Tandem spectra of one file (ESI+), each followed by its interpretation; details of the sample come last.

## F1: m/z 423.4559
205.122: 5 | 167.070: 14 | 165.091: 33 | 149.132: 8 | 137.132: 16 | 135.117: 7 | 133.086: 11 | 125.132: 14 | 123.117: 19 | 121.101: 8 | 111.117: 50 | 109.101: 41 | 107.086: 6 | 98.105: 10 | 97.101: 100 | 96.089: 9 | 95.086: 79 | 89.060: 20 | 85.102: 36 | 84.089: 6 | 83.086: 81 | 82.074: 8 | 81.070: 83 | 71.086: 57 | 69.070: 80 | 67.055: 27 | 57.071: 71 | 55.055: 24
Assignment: Ion C29H59O+, likely [M+H]+ of C29H58O; structure open. (p = 0.92). tR 61.3 min.
Annotated peaks: 137.132: C10H17+; 125.132: C9H17+; 123.117: C9H15+; 111.117: C8H15+; 109.101: C8H13+; 97.101: C7H13+; 95.086: C7H11+; 85.102: C6H13+; 83.086: C6H11+; 81.070: C6H9+; 71.086: C5H11+; 69.070: C5H9+; 67.055: C5H7+; 57.071: C4H9+; 55.055: C4H7+

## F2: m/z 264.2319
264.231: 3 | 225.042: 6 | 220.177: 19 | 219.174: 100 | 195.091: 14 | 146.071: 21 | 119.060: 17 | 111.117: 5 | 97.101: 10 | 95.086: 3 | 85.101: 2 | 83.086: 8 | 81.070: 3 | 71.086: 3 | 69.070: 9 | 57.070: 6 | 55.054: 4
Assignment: Composition C17H30NO+; not identified further. Class: Benzene and substituted derivatives. (p = 0.92). tR 61.3 min.
Annotated peaks: 264.231: C17H30NO+ precursor; 219.174: C15H23O+ loss of C2H7N; 111.117: C8H15+ loss of C9H15NO; 97.101: C7H13+ loss of C10H17NO; 83.086: C6H11+ loss of C11H19NO; 69.070: C5H9+ loss of C12H21NO; 57.070: C4H9+

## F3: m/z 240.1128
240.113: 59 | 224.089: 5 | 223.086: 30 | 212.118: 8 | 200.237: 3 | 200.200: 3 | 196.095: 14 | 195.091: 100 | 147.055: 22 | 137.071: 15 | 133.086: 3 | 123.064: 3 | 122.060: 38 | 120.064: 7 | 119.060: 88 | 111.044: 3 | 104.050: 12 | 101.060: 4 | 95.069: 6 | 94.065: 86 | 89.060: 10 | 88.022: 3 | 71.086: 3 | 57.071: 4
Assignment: Ion C14H14N3O+, likely [M+H]+ of C14H13N3O; structure open. (p = 0.93). tR 61.3 min.
Annotated peaks: 240.113: C14H14N3O+ precursor; 223.086: C14H11N2O+ loss of NH3; 212.118: C13H14N3+ loss of CO; 195.091: C13H11N2+ loss of CH3NO; 147.055: C8H7N2O+ loss of C6H7N; 137.071: C7H9N2O+ loss of C7H5N; 122.060: C7H8NO+ loss of C7H6N2; 119.060: C7H7N2+ loss of C7H7NO; 104.050: C7H6N+ loss of C7H8N2O; 94.065: C6H8N+ loss of C8H6N2O; 57.071: C4H9+ loss of C10H5N3O

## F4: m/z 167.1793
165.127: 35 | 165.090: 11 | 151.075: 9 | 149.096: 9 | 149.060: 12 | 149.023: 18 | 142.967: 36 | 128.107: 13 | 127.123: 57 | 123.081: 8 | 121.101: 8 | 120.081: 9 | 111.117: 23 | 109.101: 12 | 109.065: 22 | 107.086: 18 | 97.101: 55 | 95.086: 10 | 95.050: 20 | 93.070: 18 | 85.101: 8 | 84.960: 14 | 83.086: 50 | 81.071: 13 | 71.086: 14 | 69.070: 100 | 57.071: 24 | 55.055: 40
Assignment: Composition C12H23+; not identified further. (p = 0.99). tR 61.4 min.
Annotated peaks: 111.117: C8H15+ loss of C4H8; 109.101: C8H13+ loss of C4H10; 97.101: C7H13+ loss of C5H10; 95.086: C7H11+ loss of C5H12; 85.101: C6H13+ loss of C6H10; 83.086: C6H11+ loss of C6H12; 81.071: C6H9+ loss of C6H14; 71.086: C5H11+ loss of C7H12; 69.070: C5H9+ loss of C7H14; 57.071: C4H9+ loss of C8H14; 55.055: C4H7+ loss of C8H16

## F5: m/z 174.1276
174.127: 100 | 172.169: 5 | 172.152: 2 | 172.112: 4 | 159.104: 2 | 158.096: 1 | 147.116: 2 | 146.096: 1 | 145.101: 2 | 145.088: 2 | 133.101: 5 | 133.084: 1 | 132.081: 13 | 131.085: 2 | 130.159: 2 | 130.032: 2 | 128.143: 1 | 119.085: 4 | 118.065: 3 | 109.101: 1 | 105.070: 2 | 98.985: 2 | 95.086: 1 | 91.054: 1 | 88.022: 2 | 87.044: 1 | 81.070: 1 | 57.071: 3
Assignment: Composition C12H16N+; not identified further. (p = 0.99). tR 61.4 min.
Annotated peaks: 174.127: C12H16N+ precursor; 159.104: C11H13N+•; 158.096: C11H12N+ loss of CH4; 147.116: C11H15+ loss of HCN; 145.101: C11H13+ loss of CH3N; 145.088: C10H11N+•; 133.101: C10H13+ loss of C2H3N; 132.081: C9H10N+ loss of C3H6; 131.085: C10H11+ loss of C2H5N; 119.085: C9H11+ loss of C3H5N; 118.065: C8H8N+ loss of C4H8; 109.101: C8H13+ loss of C4H3N; 105.070: C8H9+ loss of C4H7N; 95.086: C7H11+ loss of C5H5N; 91.054: C7H7+ loss of C5H9N; 81.070: C6H9+ loss of C6H7N; 57.071: C4H9+ loss of C8H7N

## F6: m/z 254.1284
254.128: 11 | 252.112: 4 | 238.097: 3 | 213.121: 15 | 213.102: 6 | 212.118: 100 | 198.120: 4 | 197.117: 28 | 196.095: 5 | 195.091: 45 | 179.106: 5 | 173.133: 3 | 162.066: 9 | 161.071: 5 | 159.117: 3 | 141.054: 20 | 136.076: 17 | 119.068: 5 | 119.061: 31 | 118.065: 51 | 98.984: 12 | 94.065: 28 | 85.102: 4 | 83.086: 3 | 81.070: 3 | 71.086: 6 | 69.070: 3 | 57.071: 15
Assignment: Ion C15H16N3O+, likely [M+H]+ of C15H15N3O; structure open. Class: Benzene and substituted derivatives. (p = 0.93). tR 61.4 min.
Possible structures for C15H15N3O [M+H]+ (probability): N-(N,N'-diphenylcarbamimidoyl)acetamide, CC(=O)NC(=Nc1ccccc1)Nc1ccccc1, p=0.14; CC(=O)N(C(N)=Nc1ccccc1)c1ccccc1 (in silico), p=0.04; other, p=0.82
Annotated peaks: 254.128: C15H16N3O+ precursor; 213.102: C13H13N2O+ loss of C2H3N; 212.118: C13H14N3+ loss of C2H2O; 195.091: C13H11N2+ loss of C2H5NO; 162.066: C8H8N3O+ loss of C7H8; 161.071: C9H9N2O+ loss of C6H7N; 136.076: C8H10NO+ loss of C7H6N2; 119.061: C7H7N2+ loss of C8H9NO; 118.065: C8H8N+ loss of C7H8N2O; 94.065: C6H8N+ loss of C9H8N2O; 71.086: C5H11+ loss of C10H5N3O; 57.071: C4H9+ loss of C11H7N3O

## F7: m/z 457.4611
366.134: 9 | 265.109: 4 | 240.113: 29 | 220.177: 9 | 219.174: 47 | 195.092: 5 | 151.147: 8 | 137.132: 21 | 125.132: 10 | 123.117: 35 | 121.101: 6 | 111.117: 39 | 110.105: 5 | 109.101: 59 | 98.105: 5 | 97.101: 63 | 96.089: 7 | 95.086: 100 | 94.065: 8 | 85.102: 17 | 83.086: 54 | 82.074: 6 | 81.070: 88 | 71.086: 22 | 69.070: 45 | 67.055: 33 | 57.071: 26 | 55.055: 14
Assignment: Ion C29H61O3+, likely [M+H]+ of C29H60O3; structure open. (p = 0.96). tR 61.4 min.
Annotated peaks: 151.147: C11H19+; 137.132: C10H17+; 125.132: C9H17+; 123.117: C9H15+; 121.101: C9H13+; 111.117: C8H15+; 109.101: C8H13+; 97.101: C7H13+; 95.086: C7H11+; 85.102: C6H13+; 83.086: C6H11+; 81.070: C6H9+; 71.086: C5H11+; 69.070: C5H9+; 67.055: C5H7+; 57.071: C4H9+; 55.055: C4H7+

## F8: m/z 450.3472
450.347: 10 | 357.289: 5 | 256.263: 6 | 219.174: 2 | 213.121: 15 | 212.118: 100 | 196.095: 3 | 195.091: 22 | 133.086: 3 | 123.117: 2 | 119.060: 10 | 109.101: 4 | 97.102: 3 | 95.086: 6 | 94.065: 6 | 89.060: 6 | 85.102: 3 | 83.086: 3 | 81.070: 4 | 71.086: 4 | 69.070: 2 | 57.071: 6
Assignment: Ion C29H44N3O+, likely [M+H]+ of C29H43N3O; structure open. (p = 0.93). tR 61.4 min.
Possible structures for C29H43N3O [M+H]+ (probability): CCCCCCCCCCCCCCCC(=O)NC(=Nc1ccccc1)Nc1ccccc1 (in silico), p=0.22; other, p=0.78
Annotated peaks: 450.347: C29H44N3O+ precursor; 256.263: C16H34NO+ loss of C13H10N2; 212.118: C13H14N3+; 195.091: C13H11N2+; 119.060: C7H7N2+; 95.086: C7H11+; 94.065: C6H8N+; 81.070: C6H9+; 71.086: C5H11+; 57.071: C4H9+

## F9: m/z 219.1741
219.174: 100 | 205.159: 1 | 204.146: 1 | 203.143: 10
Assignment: Composition C15H23O+; not identified further. Possibly formed in the source. (p = 0.99). tR 61.4 min.
Annotated peaks: 219.174: C15H23O+ precursor; 205.159: C14H21O+ loss of CH2; 203.143: C14H19O+ loss of CH4

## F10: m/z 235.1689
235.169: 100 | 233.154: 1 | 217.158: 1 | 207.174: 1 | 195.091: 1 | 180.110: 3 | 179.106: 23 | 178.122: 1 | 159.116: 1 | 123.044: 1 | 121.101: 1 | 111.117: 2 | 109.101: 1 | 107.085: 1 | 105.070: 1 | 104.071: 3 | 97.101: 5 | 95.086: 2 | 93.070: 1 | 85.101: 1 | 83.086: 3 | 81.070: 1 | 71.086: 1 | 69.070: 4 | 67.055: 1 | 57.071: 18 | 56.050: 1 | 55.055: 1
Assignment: Ion C15H23O2+, likely [M+H]+ of C15H22O2; structure open. (p = 1.00). tR 61.5 min.
Possible structures for C15H22O2 [M+H]+ (probability): 3,5-Ditert-butyl-4-hydroxybenzaldehyde, CC(C)(C)c1cc(C=O)cc(C(C)(C)C)c1O, p=0.30; 3,5-Di-tert-butylsalicylaldehyde, CC(C)(C)c1cc(C=O)c(O)c(C(C)(C)C)c1, p=0.30; 2,6-ditert-butyl-4-hydroxybenzaldehyde, CC(C)(C)c1cc(O)cc(C(C)(C)C)c1C=O, p=0.03; other, p=0.37
Annotated peaks: 235.169: C15H23O2+ precursor; 179.106: C11H15O2+ loss of C4H8; 159.116: C12H15+ loss of C3H8O2; 123.044: C7H7O2+ loss of C8H16; 111.117: C8H15+ loss of C7H8O2; 109.101: C8H13+ loss of C7H10O2; 107.085: C8H11+ loss of C7H12O2; 97.101: C7H13+ loss of C8H10O2; 95.086: C7H11+ loss of C8H12O2; 83.086: C6H11+ loss of C9H12O2; 81.070: C6H9+ loss of C9H14O2; 69.070: C5H9+ loss of C10H14O2; 57.071: C4H9+ loss of C11H14O2; 55.055: C4H7+ loss of C11H16O2

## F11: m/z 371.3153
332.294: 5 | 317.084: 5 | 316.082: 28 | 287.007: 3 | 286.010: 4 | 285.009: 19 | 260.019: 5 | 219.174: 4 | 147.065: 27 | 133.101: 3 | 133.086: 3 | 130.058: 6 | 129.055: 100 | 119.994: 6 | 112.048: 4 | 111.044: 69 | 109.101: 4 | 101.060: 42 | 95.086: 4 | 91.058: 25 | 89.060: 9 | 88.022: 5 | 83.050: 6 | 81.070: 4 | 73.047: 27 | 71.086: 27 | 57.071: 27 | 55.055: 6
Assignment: Composition C22H43O4+; not identified further. (p = 1.00). tR 61.5 min.
Annotated peaks: 147.065: C6H11O4+; 129.055: C6H9O3+; 111.044: C6H7O2+; 101.060: C5H9O2+; 95.086: C7H11+; 83.050: C5H7O+; 81.070: C6H9+; 71.086: C5H11+; 57.071: C4H9+; 55.055: C4H7+

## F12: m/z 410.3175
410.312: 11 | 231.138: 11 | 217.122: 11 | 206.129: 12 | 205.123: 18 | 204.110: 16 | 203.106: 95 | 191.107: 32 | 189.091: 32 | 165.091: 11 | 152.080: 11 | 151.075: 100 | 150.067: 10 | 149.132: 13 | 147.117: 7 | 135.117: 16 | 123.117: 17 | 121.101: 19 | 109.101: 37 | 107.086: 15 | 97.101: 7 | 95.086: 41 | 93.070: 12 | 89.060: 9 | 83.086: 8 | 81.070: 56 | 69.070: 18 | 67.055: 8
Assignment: Formula only (level 4): ion C28H42O2+; adduct uncertain. tR 61.5 min.
Annotated peaks: 231.138: C15H19O2+ loss of C13H23; 217.122: C14H17O2+ loss of C14H25; 205.123: C13H17O2+; 203.106: C13H15O2+; 191.107: C12H15O2+; 189.091: C12H13O2+; 165.091: C10H13O2+; 151.075: C9H11O2+; 149.132: C11H17+; 147.117: C11H15+; 135.117: C10H15+; 123.117: C9H15+; 121.101: C9H13+; 109.101: C8H13+; 107.086: C8H11+; 97.101: C7H13+; 95.086: C7H11+; 93.070: C7H9+; 83.086: C6H11+; 81.070: C6H9+; 69.070: C5H9+; 67.055: C5H7+

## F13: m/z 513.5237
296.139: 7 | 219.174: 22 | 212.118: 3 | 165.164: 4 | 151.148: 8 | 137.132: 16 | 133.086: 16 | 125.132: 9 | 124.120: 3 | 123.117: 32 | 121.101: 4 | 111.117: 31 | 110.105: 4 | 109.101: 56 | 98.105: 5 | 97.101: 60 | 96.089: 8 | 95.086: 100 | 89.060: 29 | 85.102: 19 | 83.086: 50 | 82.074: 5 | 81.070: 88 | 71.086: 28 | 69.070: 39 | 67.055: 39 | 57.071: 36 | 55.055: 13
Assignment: Ion C33H69O3+, likely [M+H]+ of C33H68O3; structure open. (p = 0.94). tR 61.5 min.
Annotated peaks: 151.148: C11H19+; 137.132: C10H17+; 125.132: C9H17+; 123.117: C9H15+; 111.117: C8H15+; 109.101: C8H13+; 97.101: C7H13+; 95.086: C7H11+; 85.102: C6H13+; 83.086: C6H11+; 81.070: C6H9+; 71.086: C5H11+; 69.070: C5H9+; 67.055: C5H7+; 57.071: C4H9+; 55.055: C4H7+

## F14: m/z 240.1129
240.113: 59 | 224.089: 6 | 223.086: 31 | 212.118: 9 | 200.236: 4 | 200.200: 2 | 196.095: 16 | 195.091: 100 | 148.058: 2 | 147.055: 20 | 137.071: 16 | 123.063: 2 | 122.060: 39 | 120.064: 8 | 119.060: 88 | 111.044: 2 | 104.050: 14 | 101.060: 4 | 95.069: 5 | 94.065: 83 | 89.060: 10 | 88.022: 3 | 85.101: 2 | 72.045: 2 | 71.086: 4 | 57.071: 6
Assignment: Ion C14H14N3O+, likely [M+H]+ of C14H13N3O; structure open. (p = 0.93). tR 61.5 min.
Annotated peaks: 240.113: C14H14N3O+ precursor; 223.086: C14H11N2O+ loss of NH3; 212.118: C13H14N3+ loss of CO; 195.091: C13H11N2+ loss of CH3NO; 147.055: C8H7N2O+ loss of C6H7N; 137.071: C7H9N2O+ loss of C7H5N; 122.060: C7H8NO+ loss of C7H6N2; 119.060: C7H7N2+ loss of C7H7NO; 104.050: C7H6N+ loss of C7H8N2O; 94.065: C6H8N+ loss of C8H6N2O; 57.071: C4H9+ loss of C10H5N3O

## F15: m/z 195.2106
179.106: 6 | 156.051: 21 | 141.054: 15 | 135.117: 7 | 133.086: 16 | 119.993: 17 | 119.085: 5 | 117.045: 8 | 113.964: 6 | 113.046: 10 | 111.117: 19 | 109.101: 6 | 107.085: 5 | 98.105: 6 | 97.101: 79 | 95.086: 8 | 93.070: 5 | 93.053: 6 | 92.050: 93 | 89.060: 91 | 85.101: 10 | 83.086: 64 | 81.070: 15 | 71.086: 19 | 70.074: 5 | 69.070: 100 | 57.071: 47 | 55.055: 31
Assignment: Composition C14H27+; not identified further. (p = 0.99). tR 61.5 min.
Annotated peaks: 111.117: C8H15+ loss of C6H12; 109.101: C8H13+ loss of C6H14; 97.101: C7H13+ loss of C7H14; 95.086: C7H11+ loss of C7H16; 85.101: C6H13+ loss of C8H14; 83.086: C6H11+ loss of C8H16; 81.070: C6H9+ loss of C8H18; 71.086: C5H11+ loss of C9H16; 69.070: C5H9+ loss of C9H18; 57.071: C4H9+ loss of C10H18; 55.055: C4H7+ loss of C10H20

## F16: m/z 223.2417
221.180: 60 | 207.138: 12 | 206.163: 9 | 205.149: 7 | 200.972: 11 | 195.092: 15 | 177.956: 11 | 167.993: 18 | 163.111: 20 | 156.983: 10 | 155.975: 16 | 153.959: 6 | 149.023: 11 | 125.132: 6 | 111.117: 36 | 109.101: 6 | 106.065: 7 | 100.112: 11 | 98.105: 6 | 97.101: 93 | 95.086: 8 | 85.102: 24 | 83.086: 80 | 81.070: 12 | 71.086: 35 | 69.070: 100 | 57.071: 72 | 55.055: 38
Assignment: Composition C16H31+; not identified further. (p = 0.99). tR 61.6 min.
Annotated peaks: 125.132: C9H17+ loss of C7H14; 111.117: C8H15+ loss of C8H16; 109.101: C8H13+ loss of C8H18; 97.101: C7H13+ loss of C9H18; 95.086: C7H11+ loss of C9H20; 85.102: C6H13+ loss of C10H18; 83.086: C6H11+ loss of C10H20; 81.070: C6H9+ loss of C10H22; 71.086: C5H11+ loss of C11H20; 69.070: C5H9+ loss of C11H22; 57.071: C4H9+ loss of C12H22; 55.055: C4H7+ loss of C12H24

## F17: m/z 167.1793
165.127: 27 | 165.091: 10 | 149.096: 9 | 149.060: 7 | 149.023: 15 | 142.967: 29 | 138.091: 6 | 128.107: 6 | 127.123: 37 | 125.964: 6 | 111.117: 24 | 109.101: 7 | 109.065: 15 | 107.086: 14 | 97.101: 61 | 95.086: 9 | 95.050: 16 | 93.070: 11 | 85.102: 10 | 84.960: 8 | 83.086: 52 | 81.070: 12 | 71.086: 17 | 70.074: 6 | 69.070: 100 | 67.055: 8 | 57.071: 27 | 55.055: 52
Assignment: Composition C12H23+; not identified further. (p = 0.99). tR 61.6 min.
Annotated peaks: 111.117: C8H15+ loss of C4H8; 109.101: C8H13+ loss of C4H10; 97.101: C7H13+ loss of C5H10; 95.086: C7H11+ loss of C5H12; 85.102: C6H13+ loss of C6H10; 83.086: C6H11+ loss of C6H12; 81.070: C6H9+ loss of C6H14; 71.086: C5H11+ loss of C7H12; 69.070: C5H9+ loss of C7H14; 67.055: C5H7+ loss of C7H16; 57.071: C4H9+ loss of C8H14; 55.055: C4H7+ loss of C8H16

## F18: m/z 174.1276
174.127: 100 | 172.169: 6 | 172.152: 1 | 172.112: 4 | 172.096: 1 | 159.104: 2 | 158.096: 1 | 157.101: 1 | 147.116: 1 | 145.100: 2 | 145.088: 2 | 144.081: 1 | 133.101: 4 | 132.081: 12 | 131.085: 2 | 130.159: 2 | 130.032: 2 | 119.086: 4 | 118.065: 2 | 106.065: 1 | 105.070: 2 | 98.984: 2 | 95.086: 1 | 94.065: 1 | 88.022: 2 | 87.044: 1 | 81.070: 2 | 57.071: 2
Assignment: Composition C12H16N+; not identified further. (p = 0.99). tR 61.6 min.
Annotated peaks: 174.127: C12H16N+ precursor; 159.104: C11H13N+•; 158.096: C11H12N+ loss of CH4; 157.101: C12H13+ loss of NH3; 147.116: C11H15+ loss of HCN; 145.100: C11H13+ loss of CH3N; 145.088: C10H11N+•; 144.081: C10H10N+ loss of C2H6; 133.101: C10H13+ loss of C2H3N; 132.081: C9H10N+ loss of C3H6; 131.085: C10H11+ loss of C2H5N; 119.086: C9H11+ loss of C3H5N; 118.065: C8H8N+ loss of C4H8; 106.065: C7H8N+ loss of C5H8; 105.070: C8H9+ loss of C4H7N; 95.086: C7H11+ loss of C5H5N; 94.065: C6H8N+ loss of C6H8; 81.070: C6H9+ loss of C6H7N; 57.071: C4H9+ loss of C8H7N

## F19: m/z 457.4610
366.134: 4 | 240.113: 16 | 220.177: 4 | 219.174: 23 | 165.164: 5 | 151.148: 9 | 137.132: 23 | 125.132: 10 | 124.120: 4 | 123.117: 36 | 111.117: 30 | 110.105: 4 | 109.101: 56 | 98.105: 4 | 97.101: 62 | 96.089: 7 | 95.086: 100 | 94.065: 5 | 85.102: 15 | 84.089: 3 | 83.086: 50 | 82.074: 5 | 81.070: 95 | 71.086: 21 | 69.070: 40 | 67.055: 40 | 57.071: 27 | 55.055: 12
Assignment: Ion C29H61O3+, likely [M+H]+ of C29H60O3; structure open. Class: Fatty Acyls. (p = 0.96). tR 61.6 min.
Annotated peaks: 165.164: C12H21+; 151.148: C11H19+; 137.132: C10H17+; 125.132: C9H17+; 123.117: C9H15+; 111.117: C8H15+; 109.101: C8H13+; 97.101: C7H13+; 95.086: C7H11+; 85.102: C6H13+; 83.086: C6H11+; 81.070: C6H9+; 71.086: C5H11+; 69.070: C5H9+; 67.055: C5H7+; 57.071: C4H9+; 55.055: C4H7+

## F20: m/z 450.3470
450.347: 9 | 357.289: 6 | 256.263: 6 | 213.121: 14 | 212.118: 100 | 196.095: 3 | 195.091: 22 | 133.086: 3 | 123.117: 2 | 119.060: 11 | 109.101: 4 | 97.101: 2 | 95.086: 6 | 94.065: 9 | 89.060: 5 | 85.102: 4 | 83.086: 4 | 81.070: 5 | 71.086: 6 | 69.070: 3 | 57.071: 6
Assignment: Ion C29H44N3O+, likely [M+H]+ of C29H43N3O; structure open. (p = 0.93). tR 61.6 min.
Possible structures for C29H43N3O [M+H]+ (probability): CCCCCCCCCCCCCCCC(=O)NC(=Nc1ccccc1)Nc1ccccc1 (in silico), p=0.22; other, p=0.78
Annotated peaks: 450.347: C29H44N3O+ precursor; 212.118: C13H14N3+; 195.091: C13H11N2+; 119.060: C7H7N2+; 109.101: C8H13+; 95.086: C7H11+; 94.065: C6H8N+; 81.070: C6H9+; 71.086: C5H11+; 57.071: C4H9+

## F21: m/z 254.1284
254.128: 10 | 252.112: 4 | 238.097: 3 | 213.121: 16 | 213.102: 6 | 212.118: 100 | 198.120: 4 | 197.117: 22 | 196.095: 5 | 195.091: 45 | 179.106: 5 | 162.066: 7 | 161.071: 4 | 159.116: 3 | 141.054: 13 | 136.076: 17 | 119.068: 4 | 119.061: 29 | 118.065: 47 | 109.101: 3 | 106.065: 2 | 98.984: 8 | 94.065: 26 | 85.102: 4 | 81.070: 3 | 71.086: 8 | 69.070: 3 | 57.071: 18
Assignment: Ion C15H16N3O+, likely [M+H]+ of C15H15N3O; structure open. Class: Benzene and substituted derivatives. (p = 0.93). tR 61.6 min.
Possible structures for C15H15N3O [M+H]+ (probability): N-(N,N'-diphenylcarbamimidoyl)acetamide, CC(=O)NC(=Nc1ccccc1)Nc1ccccc1, p=0.14; CC(=O)N(C(N)=Nc1ccccc1)c1ccccc1 (in silico), p=0.04; other, p=0.82
Annotated peaks: 254.128: C15H16N3O+ precursor; 213.102: C13H13N2O+ loss of C2H3N; 212.118: C13H14N3+ loss of C2H2O; 195.091: C13H11N2+ loss of C2H5NO; 162.066: C8H8N3O+ loss of C7H8; 136.076: C8H10NO+ loss of C7H6N2; 119.061: C7H7N2+ loss of C8H9NO; 118.065: C8H8N+ loss of C7H8N2O; 94.065: C6H8N+ loss of C9H8N2O; 71.086: C5H11+ loss of C10H5N3O; 57.071: C4H9+ loss of C11H7N3O

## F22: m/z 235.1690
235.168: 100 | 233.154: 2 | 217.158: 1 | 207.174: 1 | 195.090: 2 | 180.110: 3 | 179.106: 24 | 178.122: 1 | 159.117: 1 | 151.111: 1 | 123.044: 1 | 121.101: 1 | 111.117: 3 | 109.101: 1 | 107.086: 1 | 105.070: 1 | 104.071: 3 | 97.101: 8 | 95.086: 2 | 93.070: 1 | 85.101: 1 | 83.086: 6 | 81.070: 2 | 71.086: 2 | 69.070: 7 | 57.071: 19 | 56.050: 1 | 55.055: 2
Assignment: Ion C15H23O2+, likely [M+H]+ of C15H22O2; structure open. (p = 0.93). tR 61.6 min.
Possible structures for C15H22O2 [M+H]+ (probability): 3,5-Di-tert-butylsalicylaldehyde, CC(C)(C)c1cc(C=O)c(O)c(C(C)(C)C)c1, p=0.31; 3,5-Ditert-butyl-4-hydroxybenzaldehyde, CC(C)(C)c1cc(C=O)cc(C(C)(C)C)c1O, p=0.23; other, p=0.46
Annotated peaks: 235.168: C15H23O2+ precursor; 207.174: C14H23O+ loss of CO; 179.106: C11H15O2+ loss of C4H8; 159.117: C12H15+ loss of C3H8O2; 123.044: C7H7O2+ loss of C8H16; 111.117: C8H15+ loss of C7H8O2; 109.101: C8H13+ loss of C7H10O2; 107.086: C8H11+ loss of C7H12O2; 97.101: C7H13+ loss of C8H10O2; 95.086: C7H11+ loss of C8H12O2; 83.086: C6H11+ loss of C9H12O2; 81.070: C6H9+ loss of C9H14O2; 71.086: C5H11+ loss of C10H12O2; 69.070: C5H9+ loss of C10H14O2; 57.071: C4H9+ loss of C11H14O2; 55.055: C4H7+ loss of C11H16O2

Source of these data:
Organism or sample type: Nelumbo nucifera
MS platform: Q Exactive
Study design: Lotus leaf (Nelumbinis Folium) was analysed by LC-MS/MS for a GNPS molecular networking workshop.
Method: Q Exactive
Material: leaf
Dataset: Workshop molecular network
